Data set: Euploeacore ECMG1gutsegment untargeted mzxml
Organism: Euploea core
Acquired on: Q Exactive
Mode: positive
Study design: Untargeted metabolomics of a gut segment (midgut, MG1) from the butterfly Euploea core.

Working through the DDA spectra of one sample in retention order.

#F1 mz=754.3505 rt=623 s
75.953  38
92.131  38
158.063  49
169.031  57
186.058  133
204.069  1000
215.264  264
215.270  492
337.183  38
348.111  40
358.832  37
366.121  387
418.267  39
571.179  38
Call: No annotation.

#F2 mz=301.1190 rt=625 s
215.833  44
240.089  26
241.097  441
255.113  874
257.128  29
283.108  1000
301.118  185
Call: Composition C16H17N2O4+; not identified further. Confidence 1.00.
Peak assignments: 241.097: C14H13N2O2+ (loss of C2H4O2) | 255.113: C15H15N2O2+ (loss of CH2O2) | 283.108: C16H15N2O3+ (loss of H2O) | 301.118: C16H17N2O4+ (precursor)

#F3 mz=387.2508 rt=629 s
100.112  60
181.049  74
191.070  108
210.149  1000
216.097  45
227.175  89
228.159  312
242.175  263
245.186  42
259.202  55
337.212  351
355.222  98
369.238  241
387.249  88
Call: Likely formula C19H34N2O6 ([M+H]+, ion C19H35N2O6+). Confidence 0.97.
Peak assignments: 100.112: C6H14N+ | 181.049: C9H9O4+ | 191.070: C11H11O3+ | 210.149: C12H20NO2+ | 227.175: C12H23N2O2+ | 228.159: C12H22NO3+ | 242.175: C13H24NO3+ | 245.186: C12H25N2O3+ | 259.202: C13H27N2O3+ | 337.212: C18H29N2O4+ (loss of CH6O2) | 355.222: C18H31N2O5+ (loss of CH4O) | 369.238: C19H33N2O5+ (loss of H2O) | 387.249: C19H35N2O6+ (precursor)

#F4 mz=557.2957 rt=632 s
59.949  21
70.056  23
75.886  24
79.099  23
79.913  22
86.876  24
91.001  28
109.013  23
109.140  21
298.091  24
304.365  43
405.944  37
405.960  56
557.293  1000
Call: Not annotated.

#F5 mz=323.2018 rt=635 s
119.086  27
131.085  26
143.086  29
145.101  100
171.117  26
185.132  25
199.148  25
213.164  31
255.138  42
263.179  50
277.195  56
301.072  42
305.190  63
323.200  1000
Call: Composition C22H27O2+; not identified further. Confidence 0.96.
Peak assignments: 119.086: C9H11+ | 131.085: C10H11+ | 143.086: C11H11+ | 145.101: C11H13+ | 171.117: C13H15+ | 185.132: C14H17+ | 199.148: C15H19+ | 213.164: C16H21+ | 255.138: C17H19O2+ (loss of C5H8) | 263.179: C20H23+ (loss of C2H4O2) | 277.195: C21H25+ (loss of CH2O2) | 305.190: C22H25O+ (loss of H2O) | 323.200: C22H27O2+ (precursor)

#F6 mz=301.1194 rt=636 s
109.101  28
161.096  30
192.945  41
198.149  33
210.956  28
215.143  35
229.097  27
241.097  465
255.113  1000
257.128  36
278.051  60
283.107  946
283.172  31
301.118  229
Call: Likely formula C16H16N2O4 ([M+H]+, ion C16H17N2O4+). Confidence 0.83.
Peak assignments: 241.097: C14H13N2O2+ (loss of C2H4O2) | 255.113: C15H15N2O2+ (loss of CH2O2) | 283.107: C16H15N2O3+ (loss of H2O) | 301.118: C16H17N2O4+ (precursor)
Chance of each structure for C16H16N2O4 [M+H]+: 0.05 C=CC1=C(C)C(=CC2=C(C)C(=CCC(=O)O)C(=O)N2)NC1=O (in silico) | 0.05 C=CC1=C(C)C(=O)NC1=CC1=C(C)C(=CCC(=O)O)C(=O)N1 (in silico) | 0.90 not listed

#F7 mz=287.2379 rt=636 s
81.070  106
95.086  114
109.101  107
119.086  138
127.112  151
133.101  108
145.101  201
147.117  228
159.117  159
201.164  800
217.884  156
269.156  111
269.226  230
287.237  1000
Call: Composition C20H31O+; not identified further. Confidence 1.00.
Peak assignments: 81.070: C6H9+ | 95.086: C7H11+ | 109.101: C8H13+ | 119.086: C9H11+ | 127.112: C8H15O+ | 133.101: C10H13+ | 145.101: C11H13+ | 147.117: C11H15+ | 159.117: C12H15+ | 201.164: C15H21+ (loss of C5H10O) | 269.226: C20H29+ (loss of H2O) | 287.237: C20H31O+ (precursor)
Chance of each structure: 0.05 C=CC(C)(O)CCC1(C)C(C)=CCC2(C)C(C)=CC=CC21 as [M+H]+ | 0.04 C=C1CCC(C(C)CCC(=O)C(C)C)C(O)C2C(C)=CCC12 as [M+H-H2O]+ | 0.04 C=CC(C)(O)CCc1cc2c(c(C)c1C)CCCC2(C)C as [M+H]+ | 0.87 not listed

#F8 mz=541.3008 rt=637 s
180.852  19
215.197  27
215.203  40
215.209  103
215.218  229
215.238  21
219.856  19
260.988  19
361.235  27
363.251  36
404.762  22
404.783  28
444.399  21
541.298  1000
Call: Unknown.

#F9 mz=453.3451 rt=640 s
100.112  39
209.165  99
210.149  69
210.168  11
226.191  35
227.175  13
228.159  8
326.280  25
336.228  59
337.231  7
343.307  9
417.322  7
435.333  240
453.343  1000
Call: Composition C24H45N4O4+; not identified further. Likely class: Lactams. Confidence 1.00.
Peak assignments: 100.112: C6H14N+ | 209.165: C12H21N2O+ | 210.149: C12H20NO2+ | 226.191: C12H24N3O+ | 227.175: C12H23N2O2+ | 326.280: C18H36N3O2+ | 336.228: C18H30N3O3+ | 435.333: C24H43N4O3+ (loss of H2O) | 453.343: C24H45N4O4+ (precursor)

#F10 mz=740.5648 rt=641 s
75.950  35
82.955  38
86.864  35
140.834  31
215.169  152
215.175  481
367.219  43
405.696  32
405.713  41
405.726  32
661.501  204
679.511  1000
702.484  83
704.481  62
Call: No annotation.

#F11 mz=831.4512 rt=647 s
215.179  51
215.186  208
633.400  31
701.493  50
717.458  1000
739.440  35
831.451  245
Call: Unknown.

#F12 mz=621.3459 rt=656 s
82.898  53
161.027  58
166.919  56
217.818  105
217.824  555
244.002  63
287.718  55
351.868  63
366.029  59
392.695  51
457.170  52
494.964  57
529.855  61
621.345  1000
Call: Unassigned.

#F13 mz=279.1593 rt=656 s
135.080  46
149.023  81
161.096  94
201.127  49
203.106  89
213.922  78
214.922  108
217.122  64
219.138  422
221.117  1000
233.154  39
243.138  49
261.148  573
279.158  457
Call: Likely formula C16H22O4 ([M+H]+, ion C16H23O4+). Confidence 0.92.
Peak assignments: 135.080: C9H11O+ | 149.023: C8H5O3+ | 161.096: C11H13O+ | 201.127: C14H17O+ (loss of C2H6O3) | 203.106: C13H15O2+ (loss of C3H8O2) | 217.122: C14H17O2+ (loss of C2H6O2) | 219.138: C14H19O2+ (loss of C2H4O2) | 221.117: C13H17O3+ (loss of C3H6O) | 243.138: C16H19O2+ (loss of 2 H2O) | 261.148: C16H21O3+ (loss of H2O) | 279.158: C16H23O4+ (precursor)

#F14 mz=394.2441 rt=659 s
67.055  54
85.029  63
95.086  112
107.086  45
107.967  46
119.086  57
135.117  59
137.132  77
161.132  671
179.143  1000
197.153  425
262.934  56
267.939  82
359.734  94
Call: Likely formula C18H32O8 ([M+NH4]+, ion C18H36NO8+). Confidence 0.95.
Peak assignments: 67.055: C5H7+ | 85.029: C4H5O2+ | 95.086: C7H11+ | 107.086: C8H11+ | 119.086: C9H11+ | 135.117: C10H15+ | 137.132: C10H17+ | 161.132: C12H17+ | 179.143: C12H19O+ | 197.153: C12H21O2+

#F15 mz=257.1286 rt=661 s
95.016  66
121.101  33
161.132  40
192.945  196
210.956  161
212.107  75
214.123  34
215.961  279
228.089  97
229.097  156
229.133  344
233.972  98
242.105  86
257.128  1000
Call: Composition C15H17N2O2+; not identified further. Confidence 0.93.
Peak assignments: 121.101: C9H13+ | 161.132: C12H17+ (loss of C3N2O2) | 212.107: C14H14NO+ (loss of CH3NO) | 214.123: C14H16NO+ (loss of HNCO) | 228.089: C13H12N2O2+• | 229.097: C13H13N2O2+ (loss of C2H4) | 229.133: C14H17N2O+ (loss of CO) | 242.105: C14H14N2O2+• | 257.128: C15H17N2O2+ (precursor)

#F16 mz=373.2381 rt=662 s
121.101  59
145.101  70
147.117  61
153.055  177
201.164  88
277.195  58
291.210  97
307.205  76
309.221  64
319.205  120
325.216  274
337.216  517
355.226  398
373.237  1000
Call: Composition C23H33O4+; not identified further. Likely class: Steroids and steroid derivatives. Confidence 1.00.
Peak assignments: 121.101: C9H13+ | 145.101: C11H13+ | 147.117: C11H15+ | 153.055: C8H9O3+ | 201.164: C15H21+ | 277.195: C21H25+ (loss of C2H8O4) | 291.210: C22H27+ (loss of CH6O4) | 307.205: C22H27O+ (loss of CH6O3) | 309.221: C22H29O+ (loss of CH2O2 + H2O) | 319.205: C23H27O+ (loss of 3 H2O) | 325.216: C22H29O2+ (loss of CH4O2) | 337.216: C23H29O2+ (loss of 2 H2O) | 355.226: C23H31O3+ (loss of H2O) | 373.237: C23H33O4+ (precursor)

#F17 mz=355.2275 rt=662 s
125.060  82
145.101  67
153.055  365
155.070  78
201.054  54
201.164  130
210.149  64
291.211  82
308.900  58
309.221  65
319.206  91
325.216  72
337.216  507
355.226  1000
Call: Composition C23H31O3+; not identified further. Confidence 0.99.
Peak assignments: 125.060: C7H9O2+ | 145.101: C11H13+ | 153.055: C8H9O3+ | 155.070: C8H11O3+ | 201.054: C12H9O3+ | 201.164: C15H21+ | 291.211: C22H27+ (loss of CH2O2 + H2O) | 309.221: C22H29O+ (loss of CH2O2) | 319.206: C23H27O+ (loss of 2 H2O) | 325.216: C22H29O2+ (loss of CH2O) | 337.216: C23H29O2+ (loss of H2O) | 355.226: C23H31O3+ (precursor)

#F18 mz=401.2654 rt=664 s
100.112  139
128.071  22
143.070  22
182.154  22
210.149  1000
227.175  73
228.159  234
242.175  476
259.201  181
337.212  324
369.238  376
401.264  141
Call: Composition C20H37N2O6+; not identified further. Likely class: Fatty Acyls. Confidence 1.00.
Peak assignments: 100.112: C6H14N+ | 210.149: C12H20NO2+ | 227.175: C12H23N2O2+ | 228.159: C12H22NO3+ | 242.175: C13H24NO3+ | 259.201: C13H27N2O3+ | 337.212: C18H29N2O4+ (loss of C2H8O2) | 369.238: C19H33N2O5+ (loss of CH4O) | 401.264: C20H37N2O6+ (precursor)

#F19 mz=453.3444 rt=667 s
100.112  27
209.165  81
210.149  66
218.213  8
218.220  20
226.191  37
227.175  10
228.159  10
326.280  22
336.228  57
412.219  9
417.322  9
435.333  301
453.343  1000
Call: Composition C24H45N4O4+; not identified further. Likely class: Lactams. Confidence 1.00.
Peak assignments: 100.112: C6H14N+ | 209.165: C12H21N2O+ | 210.149: C12H20NO2+ | 226.191: C12H24N3O+ | 326.280: C18H36N3O2+ | 336.228: C18H30N3O3+ | 435.333: C24H43N4O3+ (loss of H2O) | 453.343: C24H45N4O4+ (precursor)

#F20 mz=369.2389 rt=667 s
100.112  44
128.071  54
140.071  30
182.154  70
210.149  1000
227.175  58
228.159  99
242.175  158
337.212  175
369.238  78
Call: Composition C19H33N2O5+; not identified further. Confidence 0.99.
Peak assignments: 100.112: C6H14N+ | 128.071: C6H10NO2+ | 182.154: C11H20NO+ | 210.149: C12H20NO2+ | 227.175: C12H23N2O2+ | 228.159: C12H22NO3+ | 242.175: C13H24NO3+ | 337.212: C18H29N2O4+ (loss of CH4O) | 369.238: C19H33N2O5+ (precursor)

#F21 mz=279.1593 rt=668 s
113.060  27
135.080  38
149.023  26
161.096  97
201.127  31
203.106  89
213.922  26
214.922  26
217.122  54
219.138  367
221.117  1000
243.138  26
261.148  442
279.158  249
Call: Composition C16H23O4+; not identified further. Confidence 0.99.
Peak assignments: 161.096: C11H13O+ | 203.106: C13H15O2+ (loss of C3H8O2) | 217.122: C14H17O2+ (loss of C2H6O2) | 219.138: C14H19O2+ (loss of C2H4O2) | 221.117: C13H17O3+ (loss of C3H6O) | 261.148: C16H21O3+ (loss of H2O) | 279.158: C16H23O4+ (precursor)

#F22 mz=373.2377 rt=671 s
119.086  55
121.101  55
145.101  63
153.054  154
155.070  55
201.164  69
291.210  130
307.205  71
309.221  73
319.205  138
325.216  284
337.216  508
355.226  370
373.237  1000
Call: Composition C23H33O4+; not identified further. Likely class: Steroids and steroid derivatives. Confidence 1.00.
Peak assignments: 119.086: C9H11+ | 121.101: C9H13+ | 145.101: C11H13+ | 153.054: C8H9O3+ | 155.070: C8H11O3+ | 201.164: C15H21+ | 291.210: C22H27+ (loss of CH6O4) | 307.205: C22H27O+ (loss of CH6O3) | 309.221: C22H29O+ (loss of CH2O2 + H2O) | 319.205: C23H27O+ (loss of 3 H2O) | 325.216: C22H29O2+ (loss of CH4O2) | 337.216: C23H29O2+ (loss of 2 H2O) | 355.226: C23H31O3+ (loss of H2O) | 373.237: C23H33O4+ (precursor)

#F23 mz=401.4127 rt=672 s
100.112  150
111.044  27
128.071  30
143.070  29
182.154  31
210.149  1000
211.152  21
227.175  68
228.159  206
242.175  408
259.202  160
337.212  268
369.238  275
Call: Unassigned.

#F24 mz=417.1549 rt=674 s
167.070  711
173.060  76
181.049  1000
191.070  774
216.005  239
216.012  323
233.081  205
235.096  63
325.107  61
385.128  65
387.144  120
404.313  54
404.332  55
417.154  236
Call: Composition C22H25O8+; not identified further. Likely class: Furanoid lignans. Confidence 1.00.
Peak assignments: 167.070: C9H11O3+ | 173.060: C11H9O2+ | 181.049: C9H9O4+ | 191.070: C11H11O3+ | 233.081: C13H13O4+ | 235.096: C13H15O4+ | 325.107: C19H17O5+ (loss of C3H8O3) | 385.128: C21H21O7+ (loss of CH4O) | 387.144: C21H23O7+ (loss of CH2O) | 417.154: C22H25O8+ (precursor)

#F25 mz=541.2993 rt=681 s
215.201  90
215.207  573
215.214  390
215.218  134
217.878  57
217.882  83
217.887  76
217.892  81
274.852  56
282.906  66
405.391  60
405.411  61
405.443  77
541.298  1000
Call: No confident match or formula.

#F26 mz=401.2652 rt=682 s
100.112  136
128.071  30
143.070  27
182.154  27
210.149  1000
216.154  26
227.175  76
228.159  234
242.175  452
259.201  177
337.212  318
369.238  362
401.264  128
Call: Composition C20H37N2O6+; not identified further. Likely class: Fatty Acyls. Confidence 1.00.
Peak assignments: 100.112: C6H14N+ | 210.149: C12H20NO2+ | 227.175: C12H23N2O2+ | 228.159: C12H22NO3+ | 242.175: C13H24NO3+ | 259.201: C13H27N2O3+ | 337.212: C18H29N2O4+ (loss of C2H8O2) | 369.238: C19H33N2O5+ (loss of CH4O) | 401.264: C20H37N2O6+ (precursor)

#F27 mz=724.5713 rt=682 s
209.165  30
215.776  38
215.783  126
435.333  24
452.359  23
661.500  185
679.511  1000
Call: Not annotated.

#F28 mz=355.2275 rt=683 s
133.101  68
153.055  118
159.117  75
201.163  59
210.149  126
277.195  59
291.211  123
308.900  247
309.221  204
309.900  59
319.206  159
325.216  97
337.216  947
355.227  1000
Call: Composition C23H31O3+; not identified further. Confidence 0.98.
Peak assignments: 133.101: C10H13+ | 153.055: C8H9O3+ | 159.117: C12H15+ | 201.163: C15H21+ | 277.195: C21H25+ (loss of C2H6O3) | 291.211: C22H27+ (loss of CH2O2 + H2O) | 309.221: C22H29O+ (loss of CH2O2) | 319.206: C23H27O+ (loss of 2 H2O) | 325.216: C22H29O2+ (loss of CH2O) | 337.216: C23H29O2+ (loss of H2O) | 355.227: C23H31O3+ (precursor)

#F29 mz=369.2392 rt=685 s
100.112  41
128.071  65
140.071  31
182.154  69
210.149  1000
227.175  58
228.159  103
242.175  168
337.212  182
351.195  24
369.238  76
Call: Composition C19H33N2O5+; not identified further. Confidence 0.99.
Peak assignments: 100.112: C6H14N+ | 128.071: C6H10NO2+ | 182.154: C11H20NO+ | 210.149: C12H20NO2+ | 227.175: C12H23N2O2+ | 228.159: C12H22NO3+ | 242.175: C13H24NO3+ | 337.212: C18H29N2O4+ (loss of CH4O) | 369.238: C19H33N2O5+ (precursor)

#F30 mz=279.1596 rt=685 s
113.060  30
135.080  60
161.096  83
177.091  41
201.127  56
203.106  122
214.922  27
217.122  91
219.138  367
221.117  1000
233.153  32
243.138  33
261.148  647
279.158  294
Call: Likely formula C16H22O4 ([M+H]+, ion C16H23O4+). Confidence 0.92.
Peak assignments: 135.080: C9H11O+ | 161.096: C11H13O+ | 177.091: C11H13O2+ | 201.127: C14H17O+ (loss of C2H6O3) | 203.106: C13H15O2+ (loss of C3H8O2) | 217.122: C14H17O2+ (loss of C2H6O2) | 219.138: C14H19O2+ (loss of C2H4O2) | 221.117: C13H17O3+ (loss of C3H6O) | 261.148: C16H21O3+ (loss of H2O) | 279.158: C16H23O4+ (precursor)
